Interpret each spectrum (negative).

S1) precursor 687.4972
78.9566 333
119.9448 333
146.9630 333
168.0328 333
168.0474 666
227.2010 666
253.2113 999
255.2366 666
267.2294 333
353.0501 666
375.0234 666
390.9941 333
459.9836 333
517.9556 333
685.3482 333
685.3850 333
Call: No annotation. Retention 107 s.

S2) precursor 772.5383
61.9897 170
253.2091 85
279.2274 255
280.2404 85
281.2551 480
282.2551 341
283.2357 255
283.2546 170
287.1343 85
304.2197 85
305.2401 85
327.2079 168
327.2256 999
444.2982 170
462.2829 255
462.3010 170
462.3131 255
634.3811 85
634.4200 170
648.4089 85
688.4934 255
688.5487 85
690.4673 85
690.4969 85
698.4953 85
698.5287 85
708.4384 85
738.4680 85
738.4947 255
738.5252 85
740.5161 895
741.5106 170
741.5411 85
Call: Not annotated. Retention 37 s.

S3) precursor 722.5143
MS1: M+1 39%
259.2390 23
301.2173 52 C20H29O2-
303.2326 679 C20H31O2-
304.2391 49
418.2743 17
436.2959 88
720.5130 55
722.5172 999
Call: Likely formula C41H74NO7P ([M-H]-, ion C41H73NO7P-). Likely class: Glycerophospholipids. Estimated probability 0.95. Retention 142 s.

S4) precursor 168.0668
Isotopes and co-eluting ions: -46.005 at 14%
92.0491 199 C6H6N-
94.0701 25
106.0297 20
107.0376 537
108.0460 912 C6H6NO-
120.0434 74
121.0523 508
122.0593 999
135.0343 61
138.0554 250 C7H8NO2-
148.0467 23
150.0555 157 C8H8NO2-
166.0570 64
Call: pyridoxine, C8H11NO3, [M-H]-, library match (level 2). SMILES Cc1ncc(CO)c(CO)c1O Isomers are not excluded. Retention 101 s.

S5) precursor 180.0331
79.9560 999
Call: Likely formula C5H11NO4S ([M-H]-, ion C5H10NO4S-). Estimated probability 0.99. Retention 38 s.
Structure candidates for C5H11NO4S [M-H]-, most likely first: Acamprosate, CC(=O)NCCCS(=O)(=O)O (0.14) | CC(C)C(N)C(=O)S(=O)(=O)O (in silico) (0.13) | diethylamino(oxo)methanesulfonic acid, CCN(CC)C(=O)S(=O)(=O)O (0.07) | other (0.66)

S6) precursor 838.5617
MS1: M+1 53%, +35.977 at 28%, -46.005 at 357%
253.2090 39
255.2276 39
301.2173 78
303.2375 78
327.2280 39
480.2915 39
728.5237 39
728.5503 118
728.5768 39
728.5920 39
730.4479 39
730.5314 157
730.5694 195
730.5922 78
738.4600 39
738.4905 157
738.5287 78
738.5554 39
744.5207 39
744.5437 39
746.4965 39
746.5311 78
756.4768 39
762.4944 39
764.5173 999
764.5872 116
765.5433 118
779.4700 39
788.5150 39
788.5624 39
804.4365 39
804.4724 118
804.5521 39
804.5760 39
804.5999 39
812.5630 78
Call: Ion formula C44H82NNaO10P-; adduct and structure open. This ion alone may not settle the call. Estimated probability 0.91. Retention 142 s.

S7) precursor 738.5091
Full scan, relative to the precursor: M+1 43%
253.2134 23
255.2320 206 C16H31O2-
256.2342 15
259.2367 23
277.2140 15
279.2249 15
281.2314 15
301.2100 23
302.2986 15
303.2326 658 C20H31O2-
304.2318 57
305.2497 31 C20H33O2-
434.2790 15
436.2784 15
452.2769 38 C21H43NO7P-
482.2767 15
500.2775 15
662.4379 15
662.4741 15
662.4922 15
664.4828 15
688.4709 15
688.4930 50 C37H71NO8P-
716.5168 196
716.5770 15
717.5064 15
717.5365 23
736.4985 96
738.5095 999 precursor
Call: Likely formula C41H74NO8P ([M-H]-, ion C41H73NO8P-). Likely class: Glycerophospholipids. Estimated probability 0.96. Retention 145 s.

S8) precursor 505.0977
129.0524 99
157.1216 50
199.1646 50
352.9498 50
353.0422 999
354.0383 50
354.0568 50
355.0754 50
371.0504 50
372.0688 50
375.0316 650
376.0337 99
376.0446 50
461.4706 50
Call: No annotation. Retention 47 s.

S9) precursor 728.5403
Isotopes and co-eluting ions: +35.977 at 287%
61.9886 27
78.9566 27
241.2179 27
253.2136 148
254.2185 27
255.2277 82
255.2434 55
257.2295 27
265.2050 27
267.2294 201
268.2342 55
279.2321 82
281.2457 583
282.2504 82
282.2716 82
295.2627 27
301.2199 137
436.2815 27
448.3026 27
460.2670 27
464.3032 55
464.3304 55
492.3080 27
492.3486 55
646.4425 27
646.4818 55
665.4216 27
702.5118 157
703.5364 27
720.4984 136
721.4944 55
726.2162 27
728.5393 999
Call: Unassigned. Retention 37 s.

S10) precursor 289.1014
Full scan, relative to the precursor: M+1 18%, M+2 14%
71.9941 47
74.0074 999 C2H4NS-
171.0571 170 C10H7N2O-
192.0468 32
Call: Likely formula C15H18N2O2S ([M-H]-, ion C15H17N2O2S-). Estimated probability 0.99. Retention 132 s.
Structure candidates for C15H18N2O2S [M-H]-, most likely first: CC1(C)CN2C(=O)C(NC(=O)Cc3ccccc3)C2S1 (in silico) (0.20) | other (0.80)

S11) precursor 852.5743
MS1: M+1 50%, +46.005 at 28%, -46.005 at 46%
61.9897 72
92.9288 215
94.9238 143
121.0275 358 C5H6NaO2-
227.1969 72
253.2137 72 C14H30NaO2-
255.2323 143 C16H31O2-
303.2353 143 C20H31O2-
662.3879 72
662.4204 72
662.4602 143
662.4891 72
671.4451 72
702.5009 72
716.5137 999
716.5400 648
717.5221 215
717.5409 72
776.5350 72
777.5338 72
778.5019 72 C41H74NNaO9P-
778.5255 72
778.5529 286
778.5685 385 C43H82NNaO7P-
793.5030 72 C42H75NaO10P-
802.5373 72
802.5930 143
852.5615 586
Call: Ion formula C45H84NNaO10P-; adduct and structure open. This ion alone may not settle the call. Estimated probability 0.94. Retention 122 s.

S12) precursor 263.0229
79.9573 68
80.9631 51
96.9593 51 HO4S-
121.0290 86 C7H5O2-
123.0470 34
150.0313 999
165.0571 398 C9H9O3-
Call: Ion formula C9H11O7S-; adduct and structure open. Estimated probability 1.00. Retention 44 s.

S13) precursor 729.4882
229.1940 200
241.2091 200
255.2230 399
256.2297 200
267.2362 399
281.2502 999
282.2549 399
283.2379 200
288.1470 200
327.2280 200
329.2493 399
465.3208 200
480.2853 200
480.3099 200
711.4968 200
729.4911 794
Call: Not annotated. Retention 139 s.

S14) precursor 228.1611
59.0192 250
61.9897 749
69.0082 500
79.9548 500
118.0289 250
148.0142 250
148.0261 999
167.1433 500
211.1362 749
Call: Unknown. Retention 128 s.

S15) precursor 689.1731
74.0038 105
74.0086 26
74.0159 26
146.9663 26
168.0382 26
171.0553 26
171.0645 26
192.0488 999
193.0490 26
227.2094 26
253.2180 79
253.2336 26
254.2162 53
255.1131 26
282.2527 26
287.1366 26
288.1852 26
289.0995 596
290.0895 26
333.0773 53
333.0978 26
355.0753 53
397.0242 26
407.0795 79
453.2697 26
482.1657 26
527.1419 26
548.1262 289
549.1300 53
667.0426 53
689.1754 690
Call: Ion formula C32H34N4NaO8S2-; adduct and structure open. This ion alone may not settle the call. Estimated probability 0.96. Retention 132 s.

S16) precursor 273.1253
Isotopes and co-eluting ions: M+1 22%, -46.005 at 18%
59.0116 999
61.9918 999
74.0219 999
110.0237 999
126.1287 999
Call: Not annotated. Retention 139 s.

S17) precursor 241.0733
41.0049 26
41.9979 999 CNO-
78.9241 53
80.9188 53
84.0066 53
96.9620 53
121.0321 26
129.0555 53
136.9891 26
138.8720 26
148.0517 53 C7H6N3O-
153.0687 105
170.0679 53
177.0931 154
179.1428 26
192.1130 79
198.0674 900 C11H8N3O-
214.0494 26
241.0760 318
Call: Ion formula C12H9N4O2-; adduct and structure open. Likely class: Pteridines and derivatives. Estimated probability 1.00. Retention 59 s.

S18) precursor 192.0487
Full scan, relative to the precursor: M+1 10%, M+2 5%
71.9917 409 C2H2NS-
74.0074 999 C2H4NS-
91.0541 20
99.9864 20
117.0371 51
Call: Ion formula C10H10NOS-; adduct and structure open. Estimated probability 0.99. Retention 132 s.

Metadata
Organism or sample type: Homo sapiens
MS platform: ABI Sciex 6600 TripleTOF
Preparation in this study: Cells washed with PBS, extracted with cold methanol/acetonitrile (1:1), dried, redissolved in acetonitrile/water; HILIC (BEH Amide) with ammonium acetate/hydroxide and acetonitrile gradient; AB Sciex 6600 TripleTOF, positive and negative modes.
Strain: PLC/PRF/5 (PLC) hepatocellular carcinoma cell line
Material: Cultured cells
Genotype: circLARP2 knockout
Sample: chromatography: HILIC; ACQUITY UPLC BEH Amide (100 x 2.1mm,1.7um)
Title: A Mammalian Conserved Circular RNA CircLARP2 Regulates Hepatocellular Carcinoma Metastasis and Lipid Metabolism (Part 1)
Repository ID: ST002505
